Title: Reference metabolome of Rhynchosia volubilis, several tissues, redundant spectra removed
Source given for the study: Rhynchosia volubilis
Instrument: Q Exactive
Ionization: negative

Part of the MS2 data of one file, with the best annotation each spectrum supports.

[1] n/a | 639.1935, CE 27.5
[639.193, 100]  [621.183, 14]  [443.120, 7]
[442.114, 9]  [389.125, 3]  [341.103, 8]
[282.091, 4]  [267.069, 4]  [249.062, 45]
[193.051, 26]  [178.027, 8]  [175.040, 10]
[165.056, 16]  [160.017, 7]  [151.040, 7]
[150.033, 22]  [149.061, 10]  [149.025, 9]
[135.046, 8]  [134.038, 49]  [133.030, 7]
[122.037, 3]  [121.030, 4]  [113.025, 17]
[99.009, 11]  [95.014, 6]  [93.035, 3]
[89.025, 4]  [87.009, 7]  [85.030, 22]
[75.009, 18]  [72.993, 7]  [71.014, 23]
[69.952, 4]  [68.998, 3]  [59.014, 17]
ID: Ion C29H35O16-, likely [M-H]- of C29H36O16; structure open. Likely class: Lignan glycosides. Estimated probability 0.99.
Fragment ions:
- 639.193 C29H35O16- precursor
- 621.183 C29H33O15- loss of H2O
- 443.120 C19H23O12-
- 442.114 C19H22O12-•
- 389.125 C20H21O8-
- 341.103 C19H17O6-
- 249.062 C9H13O8-
- 193.051 C10H9O4-
- 178.027 C9H6O4-•
- 175.040 C10H7O3-
- 165.056 C9H9O3-
- 151.040 C8H7O3-
- 150.033 C8H6O3-•
- 149.061 C9H9O2-
- 149.025 C8H5O3-
- 135.046 C8H7O2-
- 134.038 C8H6O2-•
- 133.030 C8H5O2-
- 121.030 C7H5O2-
- 113.025 C5H5O3-
- 99.009 C4H3O3-
- 95.014 C5H3O2-
- 93.035 C6H5O-
- 89.025 C3H5O3-
- 87.009 C3H3O3-
- 85.030 C4H5O2-
- 75.009 C2H3O3-
- 72.993 C2HO3-
- 71.014 C3H3O2-
- 68.998 C3HO2-
- 59.014 C2H3O2-
Structure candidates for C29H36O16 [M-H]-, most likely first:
- COc1cc(C(O)C(CO)Oc2ccc(C=CC(=O)OCC(O)COC3OC(C(=O)O)C(O)C(O)C3O)cc2OC)ccc1O, p=0.43
- other, p=0.57

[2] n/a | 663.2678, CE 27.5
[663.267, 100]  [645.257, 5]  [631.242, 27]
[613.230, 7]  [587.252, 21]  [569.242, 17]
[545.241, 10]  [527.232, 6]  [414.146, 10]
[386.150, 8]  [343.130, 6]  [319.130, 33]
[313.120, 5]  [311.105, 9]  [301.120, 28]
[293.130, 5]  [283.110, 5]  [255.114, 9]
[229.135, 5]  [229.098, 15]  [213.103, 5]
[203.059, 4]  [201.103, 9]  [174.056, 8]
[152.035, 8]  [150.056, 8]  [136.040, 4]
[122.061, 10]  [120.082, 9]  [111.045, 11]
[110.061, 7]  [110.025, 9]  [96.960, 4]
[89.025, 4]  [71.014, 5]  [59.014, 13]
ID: Ion C34H39N4O10-, likely [M-H]- of C34H40N4O10; structure open. Estimated probability 0.94.
Fragment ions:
- 663.267 C34H39N4O10- precursor
- 645.257 C34H37N4O9- loss of H2O
- 631.242 C33H35N4O9- loss of CH4O
- 587.252 C32H35N4O7- loss of C2H4O3
- 414.146 C24H20N3O4-
- 343.130 C18H19N2O5-
- 319.130 C16H19N2O5-
- 313.120 C17H17N2O4-
- 311.105 C17H15N2O4-
- 301.120 C16H17N2O4-
- 293.130 C18H17N2O2-
- 283.110 C16H15N2O3-
- 255.114 C15H15N2O2-
- 229.135 C14H17N2O-
- 229.098 C13H13N2O2-
- 213.103 C13H13N2O-
- 174.056 C10H8NO2-
- 152.035 C7H6NO3-
- 150.056 C8H8NO2-
- 136.040 C7H6NO2-
- 122.061 C7H8NO-
- 120.082 C8H10N-
- 111.045 C6H7O2-
- 110.061 C6H8NO-
- 110.025 C5H4NO2-
- 89.025 C3H5O3-
- 71.014 C3H3O2-
- 59.014 C2H3O2-

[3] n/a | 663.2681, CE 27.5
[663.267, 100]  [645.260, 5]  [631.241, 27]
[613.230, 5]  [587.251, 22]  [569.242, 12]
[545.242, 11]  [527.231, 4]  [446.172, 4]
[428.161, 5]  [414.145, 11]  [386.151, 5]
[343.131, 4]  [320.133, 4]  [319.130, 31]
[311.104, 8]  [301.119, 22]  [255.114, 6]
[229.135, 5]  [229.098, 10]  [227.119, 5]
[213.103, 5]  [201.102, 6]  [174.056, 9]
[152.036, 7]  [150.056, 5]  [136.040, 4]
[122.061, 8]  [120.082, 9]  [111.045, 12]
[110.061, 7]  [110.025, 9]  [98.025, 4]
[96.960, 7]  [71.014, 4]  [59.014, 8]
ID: Ion C34H39N4O10-, likely [M-H]- of C34H40N4O10; structure open. Estimated probability 0.94.
Fragment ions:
- 663.267 C34H39N4O10- precursor
- 631.241 C33H35N4O9- loss of CH4O
- 613.230 C33H33N4O8- loss of CH6O2
- 587.251 C32H35N4O7- loss of C2H4O3
- 569.242 C32H33N4O6- loss of C2H6O4
- 446.172 C25H24N3O5-
- 428.161 C25H22N3O4-
- 414.145 C21H22N2O7-•
- 386.151 C23H20N3O3-
- 343.131 C18H19N2O5-
- 319.130 C16H19N2O5-
- 311.104 C17H15N2O4-
- 301.119 C16H17N2O4-
- 255.114 C15H15N2O2-
- 229.135 C14H17N2O-
- 229.098 C13H13N2O2-
- 227.119 C14H15N2O-
- 213.103 C13H13N2O-
- 174.056 C10H8NO2-
- 152.036 C7H6NO3-
- 150.056 C8H8NO2-
- 136.040 C7H6NO2-
- 122.061 C7H8NO-
- 120.082 C8H10N-
- 111.045 C6H7O2-
- 110.061 C6H8NO-
- 110.025 C5H4NO2-
- 98.025 C4H4NO2-
- 71.014 C3H3O2-
- 59.014 C2H3O2-

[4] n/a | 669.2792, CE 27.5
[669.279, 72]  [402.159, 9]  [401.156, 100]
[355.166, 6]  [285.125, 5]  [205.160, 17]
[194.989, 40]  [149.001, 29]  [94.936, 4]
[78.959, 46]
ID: Unknown.

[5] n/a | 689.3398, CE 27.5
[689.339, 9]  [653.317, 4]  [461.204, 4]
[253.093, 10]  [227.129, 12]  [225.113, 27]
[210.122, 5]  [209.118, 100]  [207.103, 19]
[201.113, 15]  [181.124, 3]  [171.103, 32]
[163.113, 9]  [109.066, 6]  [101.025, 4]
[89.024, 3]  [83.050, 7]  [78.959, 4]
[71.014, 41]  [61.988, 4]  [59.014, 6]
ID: Best ion formula, uncertain: C33H53O15-. Estimated probability 0.81.
Fragment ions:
- 689.339 C33H53O15- precursor
- 461.204 C21H33O11-
- 253.093 C9H17O8-
- 227.129 C12H19O4-
- 225.113 C12H17O4-
- 209.118 C12H17O3-
- 207.103 C12H15O3-
- 201.113 C10H17O4-
- 171.103 C9H15O3-
- 163.113 C11H15O-
- 109.066 C7H9O-
- 101.025 C4H5O3-
- 83.050 C5H7O-
- 71.014 C3H3O2-
- 59.014 C2H3O2-

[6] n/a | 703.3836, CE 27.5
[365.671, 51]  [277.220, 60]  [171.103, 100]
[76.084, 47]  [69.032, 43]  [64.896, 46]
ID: No annotation.

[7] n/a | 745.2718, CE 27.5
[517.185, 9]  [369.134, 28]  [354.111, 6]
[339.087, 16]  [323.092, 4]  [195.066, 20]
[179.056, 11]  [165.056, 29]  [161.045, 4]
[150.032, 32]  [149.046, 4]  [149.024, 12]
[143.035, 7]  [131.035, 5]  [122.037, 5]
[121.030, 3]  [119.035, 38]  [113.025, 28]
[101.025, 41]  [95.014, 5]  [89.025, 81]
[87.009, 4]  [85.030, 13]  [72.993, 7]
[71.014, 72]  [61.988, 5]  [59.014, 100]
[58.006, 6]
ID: Ion C37H45O16-, likely [M-H]- of C37H46O16; structure open. Estimated probability 0.98.
Fragment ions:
- 369.134 C21H21O6-
- 339.087 C19H15O6-
- 195.066 C10H11O4-
- 179.056 C6H11O6-
- 165.056 C9H9O3-
- 150.032 C8H6O3-•
- 149.024 C8H5O3-
- 143.035 C6H7O4-
- 131.035 C5H7O4-
- 119.035 C4H7O4-
- 113.025 C5H5O3-
- 101.025 C4H5O3-
- 95.014 C5H3O2-
- 89.025 C3H5O3-
- 85.030 C4H5O2-
- 72.993 C2HO3-
- 71.014 C3H3O2-
- 59.014 C2H3O2-

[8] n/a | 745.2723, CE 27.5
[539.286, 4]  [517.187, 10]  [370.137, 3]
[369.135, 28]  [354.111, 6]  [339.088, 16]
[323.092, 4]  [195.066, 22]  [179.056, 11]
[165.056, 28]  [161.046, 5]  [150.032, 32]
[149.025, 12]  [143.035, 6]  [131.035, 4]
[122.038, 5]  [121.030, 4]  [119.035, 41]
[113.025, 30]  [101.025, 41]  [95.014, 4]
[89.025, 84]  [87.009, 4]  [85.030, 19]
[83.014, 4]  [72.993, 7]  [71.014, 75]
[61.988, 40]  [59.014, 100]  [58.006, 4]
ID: The ion is C37H45O16-. Estimated probability 0.98.
Fragment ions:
- 517.187 C30H29O8-
- 369.135 C21H21O6-
- 339.088 C19H15O6-
- 323.092 C19H15O5-
- 195.066 C10H11O4-
- 179.056 C6H11O6-
- 165.056 C9H9O3-
- 161.046 C6H9O5-
- 150.032 C8H6O3-•
- 149.025 C8H5O3-
- 143.035 C6H7O4-
- 131.035 C5H7O4-
- 119.035 C4H7O4-
- 113.025 C5H5O3-
- 101.025 C4H5O3-
- 95.014 C5H3O2-
- 89.025 C3H5O3-
- 87.009 C3H3O3-
- 85.030 C4H5O2-
- 72.993 C2HO3-
- 71.014 C3H3O2-
- 59.014 C2H3O2-

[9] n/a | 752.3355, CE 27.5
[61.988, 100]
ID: No annotation.

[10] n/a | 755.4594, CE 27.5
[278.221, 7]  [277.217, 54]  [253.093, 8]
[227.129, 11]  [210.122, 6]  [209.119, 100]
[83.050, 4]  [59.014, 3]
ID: No annotation.

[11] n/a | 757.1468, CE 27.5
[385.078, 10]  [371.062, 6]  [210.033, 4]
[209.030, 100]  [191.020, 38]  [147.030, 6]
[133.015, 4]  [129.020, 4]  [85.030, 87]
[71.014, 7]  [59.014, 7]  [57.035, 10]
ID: Best ion formula, uncertain: C31H33O22-. Estimated probability 0.80.
Fragment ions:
- 385.078 C16H17O11-
- 371.062 C15H15O11-
- 209.030 C6H9O8-
- 191.020 C6H7O7-
- 147.030 C5H7O5-
- 129.020 C5H5O4-
- 85.030 C4H5O2-
- 71.014 C3H3O2-
- 59.014 C2H3O2-
- 57.035 C3H5O-

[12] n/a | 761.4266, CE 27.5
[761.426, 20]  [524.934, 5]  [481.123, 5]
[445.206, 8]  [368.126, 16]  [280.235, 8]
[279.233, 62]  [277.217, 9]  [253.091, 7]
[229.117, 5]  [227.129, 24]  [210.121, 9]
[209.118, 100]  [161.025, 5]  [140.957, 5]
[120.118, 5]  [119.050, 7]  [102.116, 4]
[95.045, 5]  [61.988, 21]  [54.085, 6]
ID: Not annotated.

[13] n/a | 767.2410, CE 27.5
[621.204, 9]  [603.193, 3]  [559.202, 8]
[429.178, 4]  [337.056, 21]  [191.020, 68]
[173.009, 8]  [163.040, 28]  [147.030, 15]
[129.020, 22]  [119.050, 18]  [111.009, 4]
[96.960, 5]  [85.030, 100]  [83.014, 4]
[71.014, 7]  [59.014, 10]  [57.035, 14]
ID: Ion C35H43O19-, likely [M-H]- of C35H44O19; structure open. Estimated probability 0.93.
Fragment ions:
- 621.204 C26H37O17-
- 337.056 C15H13O9-
- 191.020 C6H7O7-
- 173.009 C6H5O6-
- 163.040 C9H7O3-
- 147.030 C5H7O5-
- 129.020 C5H5O4-
- 119.050 C8H7O-
- 85.030 C4H5O2-
- 71.014 C3H3O2-
- 59.014 C2H3O2-
- 57.035 C3H5O-

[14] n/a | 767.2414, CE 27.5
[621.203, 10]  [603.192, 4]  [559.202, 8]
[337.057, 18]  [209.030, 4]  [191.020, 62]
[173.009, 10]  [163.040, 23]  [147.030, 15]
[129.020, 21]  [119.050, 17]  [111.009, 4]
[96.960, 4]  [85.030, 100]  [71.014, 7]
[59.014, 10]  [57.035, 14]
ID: Ion C35H43O19-, likely [M-H]- of C35H44O19; structure open. Estimated probability 0.93.
Fragment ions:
- 621.203 C26H37O17-
- 337.057 C15H13O9-
- 191.020 C6H7O7-
- 173.009 C6H5O6-
- 163.040 C9H7O3-
- 147.030 C5H7O5-
- 129.020 C5H5O4-
- 119.050 C8H7O-
- 111.009 C5H3O3-
- 85.030 C4H5O2-
- 71.014 C3H3O2-
- 59.014 C2H3O2-
- 57.035 C3H5O-
